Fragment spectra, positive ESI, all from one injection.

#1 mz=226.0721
- 65.0380; I=8 [C5H5+ (C5H7NO5 lost)]
- 79.0411; I=9
- 80.0115; I=11 [C4H2NO+ (C6H10O4 lost)]
- 92.0476; I=15 [C6H6N+ (C4H6O5 lost)]
- 107.0352; I=12 [C6H5NO+•]
- 120.0430; I=69 [C7H6NO+ (C3H6O4 lost)]
- 122.0550; I=6
- 135.0299; I=42 [C7H5NO2+•]
- 148.0381; I=100 [C8H6NO2+ (C2H6O3 lost)]
- 149.0407; I=7
- 153.0420; I=4
Result: C10H12NO5+; most likely C10H11NO5 as [M+H]+. No structure assigned. tR 194 s.
Ranked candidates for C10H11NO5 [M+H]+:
- O=C(O)CCNc1cc(C(=O)O)ccc1O (in silico), p=0.17
- not listed, p=0.83

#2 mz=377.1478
- 86.0944; I=8
- 99.0430; I=8 [C5H7O2+]
- 136.0376; I=7
- 164.0274; I=6
- 167.0849; I=7
- 172.0845; I=42 [C10H10N3+]
- 190.0982; I=5
- 198.0639; I=7 [C11H8N3O+ (C6H13NO5 lost)]
- 205.0991; I=6
- 216.0777; I=18 [C16H10N+ (CH11N3O6 lost)]
- 217.0779; I=6
- 243.0868; I=100 [C14H13NO3+•]
- 244.0925; I=17
- 377.1449; I=27 [C17H21N4O6+ precursor]
Result: C17H20N4O6, [M+H]+: Riboflavin or an isomer (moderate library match). Cc1cc2nc3c(=O)[nH]c(=O)nc-3n(CC(O)C(O)C(O)CO)c2cc1C. tR 194 s.

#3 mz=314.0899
- 92.0489; I=8 [C6H6N+]
- 120.0435; I=23 [C7H6NO+ (C6H10O7 lost)]
- 121.0458; I=2
- 135.0296; I=3
- 148.0379; I=100 [C8H6NO2+ (C5H10O6 lost)]
- 149.0394; I=8
- 166.0494; I=27
- 167.0529; I=3
Result: C13H16NO8+; most likely C13H15NO8 as [M+H]+. No structure assigned. tR 197 s.

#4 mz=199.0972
- 65.0375; I=9 [C5H5+ (C5H10O4 lost)]
- 77.0376; I=49 [C6H5+ (C4H10O4 lost)]
- 79.0529; I=7 [C6H7+ (C4H8O4 lost)]
- 82.0386; I=3
- 91.0533; I=20 [C7H7+ (C3H8O4 lost)]
- 92.0248; I=15 [C6H4O+•]
- 93.0303; I=8
- 95.0472; I=14 [C6H7O+ (C4H8O3 lost)]
- 103.0533; I=14 [C8H7+ (C2H8O4 lost)]
- 105.0439; I=16
- 105.0678; I=7 [C8H9+ (C2H6O4 lost)]
- 107.0478; I=5
- 108.0575; I=3
- 109.0611; I=3
- 110.0350; I=70 [C6H6O2+•]
- 119.0485; I=4
- 120.0546; I=7
- 121.0271; I=100 [C7H5O2+ (C3H10O2 lost)]
- 122.0341; I=87 [C7H6O2+•]
- 123.0378; I=3
- 125.0590; I=5
- 132.0540; I=3
Result: C10H14O4, [M+H]+: Guaifenesin or an isomer (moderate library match). COc1ccccc1OCC(O)CO. Compound class: Benzenoids > Phenol ethers. tR 210 s.

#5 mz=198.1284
- 91.0530; I=100 [C7H7+ (C7H9N lost)]
- 92.0556; I=12
- 93.0661; I=5
- 108.0786; I=20
- 121.0264; I=5
- 122.9466; I=6
- 136.0715; I=5
Result: The ion is C14H16N+. tR 215 s.

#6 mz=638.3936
- 120.0813; I=3
- 169.0973; I=3
- 180.0983; I=3
- 183.1470; I=21 [C10H19N2O+]
- 186.1223; I=21 [C8H16N3O2+]
- 187.1268; I=2
- 211.1422; I=10 [C11H19N2O2+]
- 212.1441; I=4
- 213.1197; I=3
- 214.1190; I=18
- 215.1378; I=100 [C10H19N2O3+]
- 216.1398; I=12
- 254.1830; I=3
- 311.1708; I=17
- 312.1744; I=4
- 396.2567; I=3
- 407.2209; I=3
- 424.2578; I=6
- 425.2756; I=20 [C26H37N2O3+]
- 426.2779; I=5
- 602.0166; I=3
- 638.3942; I=4
Result: C30H52N7O8+; most likely C30H51N7O8 as [M+H]+. No structure assigned. Likely class: Polypeptides. tR 224 s.

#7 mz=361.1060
- 106.0634; I=10 [C7H8N+]
- 134.0592; I=12 [C8H8NO+]
- 135.0306; I=3
- 162.0534; I=100 [C9H8NO2+ (C8H9NO5 lost)]
- 163.0575; I=10
- 180.0642; I=30 [C9H10NO3+ (C8H7NO4 lost)]
Result: C17H17N2O7+; most likely C17H16N2O7 as [M+H]+. No structure assigned. tR 228 s.

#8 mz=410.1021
- 160.0380; I=4
- 239.0443; I=4
- 273.0636; I=4 [C17H9N2O2+ (C3H7NO5 lost)]
- 274.0922; I=3
- 290.0918; I=4
- 292.0702; I=5
- 301.0609; I=4
- 302.0934; I=6
- 303.0730; I=3
- 318.0851; I=6 [C18H12N3O3+ (C2H4O4 lost)]
- 320.0651; I=22
- 329.0518; I=6
- 330.0868; I=9
- 331.0719; I=4
- 346.0800; I=10 [C19H12N3O4+ (CH2O2 + H2O lost)]
- 347.0769; I=4
- 374.0757; I=100 [C20H12N3O5+ (2 H2O lost)]
- 375.0800; I=21
- 392.0867; I=62
- 393.0879; I=12
- 394.0899; I=4
- 410.0984; I=6 [C20H16N3O7+ precursor]
Result: C20H16N3O7+; most likely C20H15N3O7 as [M+H]+. No structure assigned. tR 228 s.

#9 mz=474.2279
- 126.0906; I=5 [C7H12NO+]
- 281.0894; I=9 [C16H13N2O3+ (C8H19NO4 lost)]
- 282.0929; I=3
- 299.1021; I=100 [C21H15O2+ (C3H17N3O5 lost)]
- 300.1049; I=21
- 301.1044; I=2
- 317.1114; I=95 [C16H17N2O5+ (C8H15NO2 lost)]
- 318.1158; I=16
- 319.1187; I=3
Result: The ion is C24H32N3O7+. tR 229 s.

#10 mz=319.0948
- 120.0437; I=11 [C7H6NO+ (C8H9NO5 lost)]
- 123.0414; I=5
- 136.0384; I=5 [C7H6NO2+ (C8H9NO4 lost)]
- 171.0904; I=16 [C11H11N2+ (C4H4O6 lost)]
- 182.0574; I=5 [C12H8NO+ (C3H7NO5 lost)]
- 185.0659; I=8
- 196.0944; I=13
- 199.0854; I=27 [C12H11N2O+ (C3H4O5 lost)]
- 200.0699; I=5
- 211.0856; I=23 [C13H11N2O+ (C2H4O5 lost)]
- 212.0714; I=7
- 213.0617; I=11 [C9H11NO5+•]
- 227.0797; I=66 [C13H11N2O2+ (C2H4O4 lost)]
- 228.0824; I=6
- 241.0617; I=11
- 255.0741; I=100 [C14H11N2O3+ (CH2O2 + H2O lost)]
- 256.0771; I=10
- 273.0826; I=8 [C14H13N2O4+ (CH2O2 lost)]
- 283.0694; I=89 [C15H11N2O4+ (2 H2O lost)]
- 284.0744; I=10
- 301.0800; I=42 [C15H13N2O5+ (H2O lost)]
- 302.0818; I=10
Result: C15H15N2O6+; most likely C15H14N2O6 as [M+H]+. No structure assigned. tR 229 s.

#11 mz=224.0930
- 65.0377; I=7 [C5H5+ (C6H9NO4 lost)]
- 71.0469; I=5
- 80.0487; I=66 [C5H6N+ (C6H8O4 lost)]
- 81.0048; I=3
- 81.0403; I=4
- 92.0487; I=9 [C6H6N+ (C5H8O4 lost)]
- 107.0476; I=3
- 108.0435; I=100 [C6H6NO+ (C5H8O3 lost)]
- 108.0819; I=4
- 109.0261; I=4
- 109.0455; I=5
- 110.0554; I=3
- 136.0379; I=80 [C7H6NO2+ (C4H8O2 lost)]
- 137.0156; I=4
- 154.0485; I=4
- 206.0795; I=27 [C11H12NO3+ (H2O lost)]
Result: C11H14NO4+; most likely C11H13NO4 as [M+H]+. No structure assigned. tR 231 s.
Ranked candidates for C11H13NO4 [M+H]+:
- 5-(butanoylamino)-2-hydroxybenzoic acid, CCCC(=O)Nc1ccc(O)c(C(=O)O)c1, p=0.48
- 2-hydroxy-5-(2-methylpropanoylamino)benzoic acid, CC(C)C(=O)Nc1ccc(O)c(C(=O)O)c1, p=0.06
- not listed, p=0.46

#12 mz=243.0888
- 77.0374; I=4 [C6H5+ phenyl]
- 91.0523; I=7 [C7H7+ (C5H4N4O2 lost)]
- 103.0530; I=41 [C8H7+ (C4H4N4O2 lost)]
- 104.0512; I=9
- 116.0475; I=14 [C8H6N+ (C4H5N3O2 lost)]
- 118.0634; I=20 [C8H8N+ (C4H3N3O2 lost)]
- 128.0482; I=8 [C9H6N+ (C3H5N3O2 lost)]
- 129.0412; I=3
- 130.0637; I=31 [C9H8N+ (C3H3N3O2 lost)]
- 143.0583; I=8 [C9H7N2+ (C3H4N2O2 lost)]
- 145.0747; I=40 [C9H9N2+ (C3H2N2O2 lost)]
- 146.0768; I=5
- 157.0648; I=13
- 170.0694; I=47 [C10H8N3+ (C2H3NO2 lost)]
- 171.0712; I=6
- 172.0852; I=100 [C10H10N3+ (C2HNO2 lost)]
- 173.0895; I=5
- 198.0654; I=97 [C11H8N3O+ (CH3NO lost)]
- 199.0674; I=9
- 200.0817; I=8
- 216.0758; I=22 [C11H10N3O2+ (HCN lost)]
- 243.0852; I=11 [C12H11N4O2+ precursor]
Result: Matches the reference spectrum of lumichrome. Formula C12H10N4O2, ion [M+H]+, structure c1(C)cc2nc3nc(O)nc(O)c3nc2cc1C. (Organoheterocyclic compounds > Pteridines and derivatives). tR 234 s.

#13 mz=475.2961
- 70.0644; I=32 [C4H8N+]
- 72.0803; I=11 [C4H10N+]
- 84.0793; I=3
- 86.0946; I=6 [C5H12N+]
- 110.0699; I=3
- 120.0792; I=52 [C8H10N+]
- 121.0849; I=6
- 123.0511; I=4
- 170.1014; I=2
- 171.0738; I=4
- 180.0992; I=9 [C10H14NO2+]
- 217.1340; I=3
- 219.1485; I=16
- 229.1525; I=100 [C11H21N2O3+]
- 230.1561; I=11
- 245.1353; I=3
- 246.1136; I=2
- 247.1364; I=3
- 257.1318; I=2
- 290.1102; I=2
- 299.1011; I=7
- 317.1108; I=6 [C16H17N2O5+ (C9H22N2 lost)]
Result: C25H39N4O5+; most likely C25H38N4O5 as [M+H]+. No structure assigned. tR 238 s.
Ranked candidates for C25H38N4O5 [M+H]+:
- CCC(C)C(NC(=O)C1CCCN1C(=O)C(Cc1ccccc1)NC(=O)C(N)C(C)C)C(=O)O (in silico), p=0.12
- CC(C)CC(NC(=O)C1CCCN1C(=O)C(Cc1ccccc1)NC(=O)C(N)C(C)C)C(=O)O (in silico), p=0.05
- not listed, p=0.83

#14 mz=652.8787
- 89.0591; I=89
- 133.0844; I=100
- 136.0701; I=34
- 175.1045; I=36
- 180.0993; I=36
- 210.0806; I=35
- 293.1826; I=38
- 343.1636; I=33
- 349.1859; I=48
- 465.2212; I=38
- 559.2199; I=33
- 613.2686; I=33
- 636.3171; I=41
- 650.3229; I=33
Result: No annotation. tR 242 s.

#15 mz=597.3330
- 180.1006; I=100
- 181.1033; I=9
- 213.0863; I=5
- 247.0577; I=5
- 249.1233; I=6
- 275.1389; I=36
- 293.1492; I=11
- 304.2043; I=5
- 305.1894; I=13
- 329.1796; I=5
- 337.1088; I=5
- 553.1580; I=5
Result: Unknown. tR 249 s.

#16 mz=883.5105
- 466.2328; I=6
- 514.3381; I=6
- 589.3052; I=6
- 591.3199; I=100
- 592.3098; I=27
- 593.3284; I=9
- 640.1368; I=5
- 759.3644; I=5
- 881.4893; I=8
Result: Unknown. tR 295 s.

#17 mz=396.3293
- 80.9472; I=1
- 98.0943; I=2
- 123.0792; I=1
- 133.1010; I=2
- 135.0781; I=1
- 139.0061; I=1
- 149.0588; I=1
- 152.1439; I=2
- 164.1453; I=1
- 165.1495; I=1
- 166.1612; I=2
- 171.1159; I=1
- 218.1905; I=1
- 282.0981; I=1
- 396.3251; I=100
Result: No confident match or formula. tR 303 s.

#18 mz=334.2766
- 80.0490; I=100 [C5H6N+]
- 111.0824; I=7
- 125.0969; I=5
Result: The ion is C21H36NO2+. tR 332 s.
Ranked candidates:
- ethyl 2-pyridin-1-ium-1-yltetradecanoate, CCCCCCCCCCCCC(C(=O)OCC)[n+]1ccccc1 as [M]+, p=0.05
- 2-pyridin-1-ium-1-ylhexadecanoic acid, CCCCCCCCCCCCCCC(C(=O)[O-])[n+]1ccccc1 as [M+H]+, p=0.04
- 2-(pyridin-1-ium-1-ylmethyl)pentadecanoic acid, CCCCCCCCCCCCCC(C[n+]1ccccc1)C(=O)O as [M]+, p=0.03
- not listed, p=0.88

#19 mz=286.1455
- 69.0695; I=4 [C5H9+]
- 84.0798; I=2 [C5H10N+ tetrahydropyridinium (piperidine type)]
- 103.0540; I=3 [C8H7+ (C9H13NO3 lost)]
- 105.0316; I=2 [C7H5O+ (C10H15NO2 lost)]
- 112.0739; I=3 [C6H10NO+ from *C(=O)N1CCCCC1]
- 115.0531; I=100 [C9H7+ (C8H13NO3 lost)]
- 116.0559; I=10
- 117.0683; I=5 [C9H9+ (C8H11NO3 lost)]
- 135.0424; I=56 [C8H7O2+ (C9H13NO lost)]
- 136.0454; I=4
- 143.0475; I=64 [C10H7O+ (C7H13NO2 lost)]
- 144.0518; I=8
- 151.1004; I=6
- 155.0576; I=3
- 159.0431; I=18 [C10H7O2+ (C7H13NO lost)]
- 171.0427; I=36 [C11H7O2+ (C6H13NO lost)]
- 172.0456; I=5
- 173.0585; I=17 [C11H9O2+ from *C=CC=Cc1ccc2c(c1)OCO2]
- 201.0530; I=100 [C12H9O3+ from *C(=O)C=CC=Cc1ccc2c(c1)OCO2]
- 202.0566; I=10
- 203.0612; I=2
- 286.1440; I=3 [C17H20NO3+ precursor]
Result: [M+H]+ of Piperine (C17H19NO3); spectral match. O=C(C=CC=Cc1ccc2c(c1)OCO2)N1CCCCC1. (Alkaloids and derivatives). tR 353 s.

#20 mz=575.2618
- 108.0425; I=3
- 136.0384; I=3
- 250.1020; I=26
- 251.1058; I=4
- 262.1027; I=3
- 276.1163; I=11 [C19H15FN+]
- 292.1478; I=30 [C20H19FN+]
- 293.1531; I=5
- 294.1308; I=3
- 294.1662; I=6 [C16H24NO4+]
- 318.1658; I=4
- 362.1587; I=11
- 380.1644; I=15 [C26H21FN2+•]
- 381.1653; I=4
- 398.1747; I=3
- 404.2064; I=4
- 422.2126; I=18 [C29H27FN2+•]
- 423.2134; I=6
- 440.2232; I=100 [C29H29FN2O+•]
- 441.2245; I=28
- 466.1995; I=28
- 467.2032; I=8
Result: para-Hydroxyatorvastatin, CC(C)c1c(C(=O)Nc2ccc(O)cc2)c(-c2ccccc2)c(-c2ccc(F)cc2)n1CCC(O)CC(O)CC(=O)O or a close isomer (C33H35FN2O6, [M+H]+). tR 360 s.
Ranked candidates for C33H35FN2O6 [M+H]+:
- para-Hydroxyatorvastatin, CC(C)c1c(C(=O)Nc2ccc(O)cc2)c(-c2ccccc2)c(-c2ccc(F)cc2)n1CCC(O)CC(O)CC(=O)O, p=0.41
- ortho-Hydroxyatorvastatin, CC(C)c1c(C(=O)Nc2ccccc2O)c(-c2ccccc2)c(-c2ccc(F)cc2)n1CCC(O)CC(O)CC(=O)O, p=0.12
- not listed, p=0.47

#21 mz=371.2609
- 105.0686; I=33 [C8H9+]
- 107.0838; I=19 [C8H11+]
- 119.0848; I=27 [C9H11+]
- 131.0839; I=18 [C10H11+]
- 145.0995; I=66 [C11H13+]
- 147.1151; I=100 [C11H15+]
- 148.1193; I=12
- 157.0978; I=14
- 159.1159; I=22 [C12H15+]
- 161.1300; I=15 [C12H17+]
- 169.0994; I=14 [C13H13+]
- 171.1156; I=12 [C13H15+]
- 173.1300; I=15 [C13H17+ (C11H18O3 lost)]
- 185.1315; I=15 [C14H17+ (C10H18O3 lost)]
- 197.1313; I=30 [C15H17+ (C9H18O3 lost)]
- 199.1476; I=37
- 201.1616; I=13 [C15H21+ (C9H14O3 lost)]
- 211.1454; I=13 [C16H19+ (C8H16O3 lost)]
- 213.1629; I=12 [C16H21+ (C8H14O3 lost)]
- 243.1368; I=16 [C16H19O2+ (C8H16O lost)]
- 325.2532; I=36
- 335.2352; I=19 [C24H31O+ (2 H2O lost)]
Result: The ion is C24H35O3+. Likely class: Steroids and steroid derivatives. tR 363 s.
Ranked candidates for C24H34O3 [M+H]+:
- CC(CCC(=O)O)C1CCC2C3C=CC4C=CCCC4(C)C3CC(=O)C12C (in silico), p=0.10
- 3-Oxo-5beta-chola-8(14),11-dien-24-oic Acid, CC(CCC(=O)O)C1CCC2=C3CCC4CC(=O)CCC4(C)C3C=CC21C, p=0.04
- not listed, p=0.86

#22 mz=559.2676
- 237.1109; I=3
- 238.1024; I=5
- 250.1002; I=26 [C17H13FN+]
- 251.1026; I=7
- 276.1183; I=8
- 292.1473; I=22 [C20H19FN+]
- 293.1505; I=8
- 294.1711; I=4
- 318.1629; I=5 [C22H21FN+]
- 319.1262; I=3
- 362.1487; I=4
- 380.1629; I=14
- 381.1643; I=4
- 398.1765; I=5
- 404.2013; I=4
- 422.2123; I=18 [C29H27FN2+•]
- 423.2152; I=7
- 440.2224; I=100
- 441.2283; I=31
- 442.2249; I=4
- 466.1993; I=15
- 467.1985; I=5 [C31H28FO3+ (C2H8N2O2 lost)]
Result: C33H36FN2O5+; most likely C33H35FN2O5 as [M+H]+. No structure assigned. Likely class: Pyrroles. tR 369 s.

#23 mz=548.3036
- 309.2570; I=1
- 413.2625; I=1
- 459.7643; I=1
- 512.2758; I=3 [C33H38NO4+ (2 H2O lost)]
- 513.2764; I=1
- 530.2858; I=11 [C33H40NO5+ (H2O lost)]
- 531.2924; I=4 [C33H41NO5+•]
- 532.3003; I=1
- 546.2773; I=1
- 548.2975; I=100 [C33H42NO6+ precursor]
Result: Level 2: Prostaglandin E2 p-benzamidophenyl ester | C33H41NO6 | [M+H]+ | CCCCCC(O)C=CC1C(O)CC(=O)C1CC=CCCCC(=O)Oc1ccc(NC(=O)c2ccccc2)cc1. tR 372 s.

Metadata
Organism or sample type: Homo sapiens
Instrument: maXis
Material: feces
Clinical group: Crohn's disease
Dataset: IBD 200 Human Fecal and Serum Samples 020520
Tags: human, fecal, IBD
MassIVE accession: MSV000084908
